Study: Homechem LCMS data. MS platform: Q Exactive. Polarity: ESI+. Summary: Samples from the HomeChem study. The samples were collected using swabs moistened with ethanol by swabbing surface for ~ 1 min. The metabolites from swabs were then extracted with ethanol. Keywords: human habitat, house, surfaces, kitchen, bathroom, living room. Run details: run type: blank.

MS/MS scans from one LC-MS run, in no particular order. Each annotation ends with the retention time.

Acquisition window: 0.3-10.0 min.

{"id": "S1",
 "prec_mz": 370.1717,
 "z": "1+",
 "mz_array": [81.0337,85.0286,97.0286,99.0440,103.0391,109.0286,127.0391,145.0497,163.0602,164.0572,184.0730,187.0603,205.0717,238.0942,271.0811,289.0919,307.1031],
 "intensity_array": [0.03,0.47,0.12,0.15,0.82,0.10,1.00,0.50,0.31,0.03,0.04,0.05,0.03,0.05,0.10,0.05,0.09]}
Ion C14H28NO10+, likely [M+NH4]+ of C14H24O10; structure open. RT = 84 s.
Peak formulas, by exact mass: 85.0286 C4H5O2+ | 97.0286 C5H5O2+ | 99.0440 C5H7O2+ | 103.0391 C4H7O3+ | 109.0286 C6H5O2+ | 127.0391 C6H7O3+ | 145.0497 C6H9O4+ | 163.0602 C6H11O5+ | 187.0603 C8H11O5+ | 271.0811 C12H15O7+ | 289.0919 C12H17O8+ | 307.1031 C12H19O9+
Ranked candidates for C14H24O10 [M+NH4]+: CCOC1OC(COC(=O)CC(C)(O)CC(=O)O)C(O)C(O)C1O: 0.23 | CCOC1OC(CO)C(OC(=O)CC(C)(O)CC(=O)O)C(O)C1O: 0.07 | none of these: 0.70

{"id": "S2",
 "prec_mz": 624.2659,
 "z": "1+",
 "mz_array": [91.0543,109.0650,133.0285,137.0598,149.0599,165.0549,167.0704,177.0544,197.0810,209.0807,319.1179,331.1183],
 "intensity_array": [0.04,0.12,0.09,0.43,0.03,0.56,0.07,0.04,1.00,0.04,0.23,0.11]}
Ion C30H42NO13+, likely [M+NH4]+ of C30H38O13; structure open. RT = 174 s.
Peak formulas, by exact mass: 109.0650 C7H9O+ | 133.0285 C8H5O2+ | 137.0598 C8H9O2+ | 165.0549 C9H9O3+ | 167.0704 C9H11O3+ | 197.0810 C10H13O4+ | 209.0807 C11H13O4+ | 319.1179 C17H19O6+ | 331.1183 C18H19O6+

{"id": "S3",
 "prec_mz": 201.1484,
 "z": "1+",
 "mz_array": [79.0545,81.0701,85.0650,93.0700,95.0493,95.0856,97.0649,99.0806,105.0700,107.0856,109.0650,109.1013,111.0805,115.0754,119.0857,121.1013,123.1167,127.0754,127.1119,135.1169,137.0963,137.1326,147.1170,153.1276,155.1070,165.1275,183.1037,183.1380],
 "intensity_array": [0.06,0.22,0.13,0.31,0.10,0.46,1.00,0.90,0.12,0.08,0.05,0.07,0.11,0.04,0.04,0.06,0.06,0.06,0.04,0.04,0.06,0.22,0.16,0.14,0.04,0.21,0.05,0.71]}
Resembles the [M+H-H2O]+ spectrum of 3-hydroxylauric acid (CCCCCCCCCC(O)CC(=O)O, m/z 199.1693); the precursor differs by +O -CH2. That gives C11H21O3+. The formula is firmer than the structure. RT = 143 s.
Peak formulas, by exact mass: 79.0545 C6H7+ | 81.0701 C6H9+ | 85.0650 C5H9O+ | 93.0700 C7H9+ | 95.0493 C6H7O+ | 95.0856 C7H11+ | 97.0649 C6H9O+ | 99.0806 C6H11O+ | 107.0856 C8H11+ | 109.0650 C7H9O+ | 109.1013 C8H13+ | 111.0805 C7H11O+ | 115.0754 C6H11O2+ | 119.0857 C9H11+ | 123.1167 C9H15+ | 127.0754 C7H11O2+ | 135.1169 C10H15+ | 137.0963 C9H13O+ | 137.1326 C10H17+ | 165.1275 C11H17O+ | 183.1380 C11H19O2+

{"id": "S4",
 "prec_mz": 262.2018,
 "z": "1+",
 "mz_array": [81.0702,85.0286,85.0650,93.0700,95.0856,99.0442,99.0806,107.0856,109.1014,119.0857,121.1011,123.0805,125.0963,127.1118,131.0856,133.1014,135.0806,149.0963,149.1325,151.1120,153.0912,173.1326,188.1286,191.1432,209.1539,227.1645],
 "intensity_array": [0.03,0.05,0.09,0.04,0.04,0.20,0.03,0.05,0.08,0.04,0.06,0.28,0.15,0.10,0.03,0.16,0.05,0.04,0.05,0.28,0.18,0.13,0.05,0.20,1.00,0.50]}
Ion C13H28NO4+, likely [M+NH4]+ of C13H24O4; structure open. RT = 184 s.
Peak formulas, by exact mass: 85.0286 C4H5O2+ | 85.0650 C5H9O+ | 93.0700 C7H9+ | 99.0442 C5H7O2+ | 107.0856 C8H11+ | 109.1014 C8H13+ | 127.1118 C8H15O+ | 149.1325 C11H17+ | 151.1120 C10H15O+ | 173.1326 C13H17+ | 188.1286 C9H18NO3+ | 191.1432 C13H19O+ | 209.1539 C13H21O2+ | 227.1645 C13H23O3+
Ranked candidates for C13H24O4 [M+NH4]+: CC(=O)CCC(O)C1(C)CCC(C(C)(C)O)O1: 0.11 | none of these: 0.89

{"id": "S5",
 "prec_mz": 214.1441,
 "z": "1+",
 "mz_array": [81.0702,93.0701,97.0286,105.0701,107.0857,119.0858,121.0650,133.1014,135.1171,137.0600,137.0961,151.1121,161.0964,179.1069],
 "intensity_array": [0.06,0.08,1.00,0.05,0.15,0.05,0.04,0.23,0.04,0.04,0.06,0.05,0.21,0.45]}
Composition C11H20NO3+; not identified further. RT = 173 s.
Peak formulas, by exact mass: 81.0702 C6H9+ | 93.0701 C7H9+ | 97.0286 C5H5O2+ | 105.0701 C8H9+ | 107.0857 C8H11+ | 119.0858 C9H11+ | 135.1171 C10H15+ | 137.0600 C8H9O2+ | 137.0961 C9H13O+ | 151.1121 C10H15O+ | 161.0964 C11H13O+ | 179.1069 C11H15O2+

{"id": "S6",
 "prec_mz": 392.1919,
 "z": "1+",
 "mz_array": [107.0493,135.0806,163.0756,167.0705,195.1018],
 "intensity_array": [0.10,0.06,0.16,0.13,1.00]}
Ion C17H30NO9+, likely [M+NH4]+ of C17H26O9; structure open. RT = 144 s.
Peak formulas, by exact mass: 107.0493 C7H7O+ | 163.0756 C10H11O2+ | 167.0705 C9H11O3+ | 195.1018 C11H15O3+

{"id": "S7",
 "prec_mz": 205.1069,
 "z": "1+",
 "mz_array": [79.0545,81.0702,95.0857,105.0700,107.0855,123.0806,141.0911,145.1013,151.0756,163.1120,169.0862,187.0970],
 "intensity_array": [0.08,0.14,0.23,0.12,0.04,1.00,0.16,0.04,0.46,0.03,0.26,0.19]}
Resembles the [M+H]+ spectrum of Hydroxysebacic acid (O=C(O)CCCCCCC(O)CC(=O)O, m/z 219.1227); the precursor differs by -CH2. Formula C9H16O5, [M+H]+. Most simply one CH2 fewer (demethylated form or lower homolog), position undetermined. Treat the relationship as a lead only. RT = 107 s.
Peak formulas, by exact mass: 79.0545 C6H7+ | 81.0702 C6H9+ | 95.0857 C7H11+ | 105.0700 C8H9+ | 141.0911 C8H13O2+ | 151.0756 C9H11O2+ | 169.0862 C9H13O3+ | 187.0970 C9H15O4+

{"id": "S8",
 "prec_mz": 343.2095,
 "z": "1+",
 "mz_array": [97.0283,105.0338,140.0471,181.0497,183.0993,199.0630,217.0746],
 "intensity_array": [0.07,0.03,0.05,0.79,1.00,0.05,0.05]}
Composition C16H32NaO6+; not identified further. RT = 68 s.
Peak formulas, by exact mass: 97.0283 C5H5O2+ | 183.0993 C8H16NaO3+

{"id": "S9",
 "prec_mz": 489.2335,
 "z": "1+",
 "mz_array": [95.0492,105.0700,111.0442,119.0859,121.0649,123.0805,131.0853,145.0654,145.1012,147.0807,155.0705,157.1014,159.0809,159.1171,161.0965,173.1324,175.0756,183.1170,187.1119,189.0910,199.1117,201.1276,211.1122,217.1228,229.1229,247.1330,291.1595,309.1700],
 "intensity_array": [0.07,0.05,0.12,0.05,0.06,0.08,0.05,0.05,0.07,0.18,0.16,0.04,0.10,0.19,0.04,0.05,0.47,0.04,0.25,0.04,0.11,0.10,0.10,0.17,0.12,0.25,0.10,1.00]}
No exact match. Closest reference: a known compound, CC(C=CC1(O)C2(C)COC1(C)CC(OC1OC(CO)C(O)C(O)C1O)C2)=CC(=O)O ([M+H]+ 445.2068), shifted by +44.0262 (+C2H4O). Likely C23H36O11, observed as [M+H]+. The scaffold is a hypothesis. RT = 160 s.
Peak formulas, by exact mass: 95.0492 C6H7O+ | 105.0700 C8H9+ | 111.0442 C6H7O2+ | 119.0859 C9H11+ | 121.0649 C8H9O+ | 131.0853 C10H11+ | 145.0654 C10H9O+ | 147.0807 C10H11O+ | 155.0705 C8H11O3+ | 157.1014 C12H13+ | 159.0809 C11H11O+ | 159.1171 C12H15+ | 161.0965 C11H13O+ | 173.1324 C13H17+ | 175.0756 C11H11O2+ | 183.1170 C14H15+ | 187.1119 C13H15O+ | 189.0910 C12H13O2+ | 199.1117 C14H15O+ | 201.1276 C14H17O+ | 211.1122 C15H15O+ | 217.1228 C14H17O2+ | 229.1229 C15H17O2+ | 247.1330 C15H19O3+ | 291.1595 C17H23O4+ | 309.1700 C17H25O5+

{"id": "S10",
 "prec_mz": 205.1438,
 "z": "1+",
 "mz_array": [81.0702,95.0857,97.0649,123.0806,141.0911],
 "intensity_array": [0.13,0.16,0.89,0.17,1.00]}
Ion C10H21O4+, likely [M+H]+ of C10H20O4; structure open. RT = 168 s.
Peak formulas, by exact mass: 81.0702 C6H9+ | 95.0857 C7H11+ | 97.0649 C6H9O+ | 141.0911 C8H13O2+

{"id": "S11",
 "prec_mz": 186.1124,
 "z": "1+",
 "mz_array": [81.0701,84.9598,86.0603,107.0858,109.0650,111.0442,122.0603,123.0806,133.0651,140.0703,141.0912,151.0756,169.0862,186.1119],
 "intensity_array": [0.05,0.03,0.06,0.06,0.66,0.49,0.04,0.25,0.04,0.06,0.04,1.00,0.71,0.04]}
Ion C9H16NO3+, likely [M+NH4]+ of C9H12O3; structure open. RT = 117 s.
Peak formulas, by exact mass: 81.0701 C6H9+ | 107.0858 C8H11+ | 109.0650 C7H9O+ | 111.0442 C6H7O2+ | 151.0756 C9H11O2+ | 169.0862 C9H13O3+ | 186.1119 C9H16NO3+ precursor
Ranked candidates for C9H12O3 [M+NH4]+: 3-methyl-2-(3-oxobutyl)-2H-furan-5-one, CC(=O)CCC1OC(=O)C=C1C: 0.21 | none of these: 0.79

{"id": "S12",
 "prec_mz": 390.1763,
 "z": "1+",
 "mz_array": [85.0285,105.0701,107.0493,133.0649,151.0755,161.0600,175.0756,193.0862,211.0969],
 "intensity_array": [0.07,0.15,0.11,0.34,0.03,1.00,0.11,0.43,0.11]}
C17H24O9, seen as [M+NH4]+. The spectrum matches Syringin, COc1cc(C=CCO)cc(OC)c1OC1OC(CO)C(O)C(O)C1O (MSI level 2). No standard was run, so an isomer is possible. RT = 131 s.
Peak formulas, by exact mass: 85.0285 C4H5O2+ | 105.0701 C8H9+ | 133.0649 C9H9O+ | 151.0755 C9H11O2+ | 161.0600 C10H9O2+ | 193.0862 C11H13O3+ | 211.0969 C11H15O4+

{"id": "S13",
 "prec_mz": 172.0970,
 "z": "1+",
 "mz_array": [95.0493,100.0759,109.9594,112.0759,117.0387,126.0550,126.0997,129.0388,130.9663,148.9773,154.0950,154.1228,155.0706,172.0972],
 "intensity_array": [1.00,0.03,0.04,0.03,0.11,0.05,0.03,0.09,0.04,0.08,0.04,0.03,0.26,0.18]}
Composition C8H14NO3+; not identified further. RT = 87 s.
Peak formulas, by exact mass: 95.0493 C6H7O+ | 126.0550 C6H8NO2+ | 155.0706 C8H11O3+ | 172.0972 C8H14NO3+ precursor

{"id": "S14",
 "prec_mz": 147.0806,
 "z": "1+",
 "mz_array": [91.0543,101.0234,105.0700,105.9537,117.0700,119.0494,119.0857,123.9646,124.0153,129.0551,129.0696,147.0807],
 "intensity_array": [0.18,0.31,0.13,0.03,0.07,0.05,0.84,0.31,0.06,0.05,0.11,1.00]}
Composition C10H11O+; not identified further. RT = 113 s.
Peak formulas, by exact mass: 91.0543 C7H7+ | 105.0700 C8H9+ | 117.0700 C9H9+ | 119.0494 C8H7O+ | 119.0857 C9H11+ | 129.0696 C10H9+ | 147.0807 C10H11O+ precursor

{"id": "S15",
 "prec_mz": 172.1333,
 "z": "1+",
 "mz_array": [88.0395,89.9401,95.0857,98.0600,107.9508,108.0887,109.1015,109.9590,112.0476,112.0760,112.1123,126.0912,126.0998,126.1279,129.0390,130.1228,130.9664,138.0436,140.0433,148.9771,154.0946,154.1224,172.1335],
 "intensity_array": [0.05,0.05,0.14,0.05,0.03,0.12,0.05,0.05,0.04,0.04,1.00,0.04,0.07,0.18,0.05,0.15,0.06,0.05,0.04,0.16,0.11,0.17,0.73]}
Composition C9H18NO2+; not identified further. RT = 122 s.
Peak formulas, by exact mass: 88.0395 C3H6NO2+ | 95.0857 C7H11+ | 98.0600 C5H8NO+ | 109.1015 C8H13+ | 112.1123 C7H14N+ | 126.0912 C7H12NO+ | 126.1279 C8H16N+ | 130.1228 C7H16NO+ | 154.1224 C9H16NO+ | 172.1335 C9H18NO2+ precursor

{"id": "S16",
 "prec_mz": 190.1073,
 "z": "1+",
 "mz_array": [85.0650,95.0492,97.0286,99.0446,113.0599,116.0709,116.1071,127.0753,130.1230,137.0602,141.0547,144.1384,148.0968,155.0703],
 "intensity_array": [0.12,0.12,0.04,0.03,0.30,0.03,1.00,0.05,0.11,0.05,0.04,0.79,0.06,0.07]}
Composition C8H16NO4+; not identified further. RT = 53 s.
Peak formulas, by exact mass: 85.0650 C5H9O+ | 95.0492 C6H7O+ | 113.0599 C6H9O2+ | 127.0753 C7H11O2+ | 137.0602 C8H9O2+ | 141.0547 C7H9O3+ | 155.0703 C8H11O3+

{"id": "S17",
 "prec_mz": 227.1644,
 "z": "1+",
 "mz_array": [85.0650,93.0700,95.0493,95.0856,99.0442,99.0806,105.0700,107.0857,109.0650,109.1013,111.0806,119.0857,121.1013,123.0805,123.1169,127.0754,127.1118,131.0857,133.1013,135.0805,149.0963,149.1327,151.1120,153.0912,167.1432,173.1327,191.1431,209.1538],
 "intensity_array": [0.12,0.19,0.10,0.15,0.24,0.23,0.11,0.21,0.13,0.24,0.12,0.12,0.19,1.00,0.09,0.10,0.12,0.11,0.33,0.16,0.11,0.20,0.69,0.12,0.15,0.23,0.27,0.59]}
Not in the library, but it fragments like 7-methylidene-10-oxo-4-propan-2-ylundec-5-enoic acid (C=C(C=CC(CCC(=O)O)C(C)C)CCC(C)=O) offset by -26.0157 = -C2H2. Likely C13H22O3, observed as [M+H]+. The formula is firmer than the structure. RT = 169 s.
Peak formulas, by exact mass: 85.0650 C5H9O+ | 93.0700 C7H9+ | 95.0493 C6H7O+ | 95.0856 C7H11+ | 99.0442 C5H7O2+ | 105.0700 C8H9+ | 107.0857 C8H11+ | 109.0650 C7H9O+ | 109.1013 C8H13+ | 111.0806 C7H11O+ | 119.0857 C9H11+ | 123.1169 C9H15+ | 127.0754 C7H11O2+ | 127.1118 C8H15O+ | 131.0857 C10H11+ | 149.1327 C11H17+ | 151.1120 C10H15O+ | 153.0912 C9H13O2+ | 167.1432 C11H19O+ | 173.1327 C13H17+ | 191.1431 C13H19O+ | 209.1538 C13H21O2+
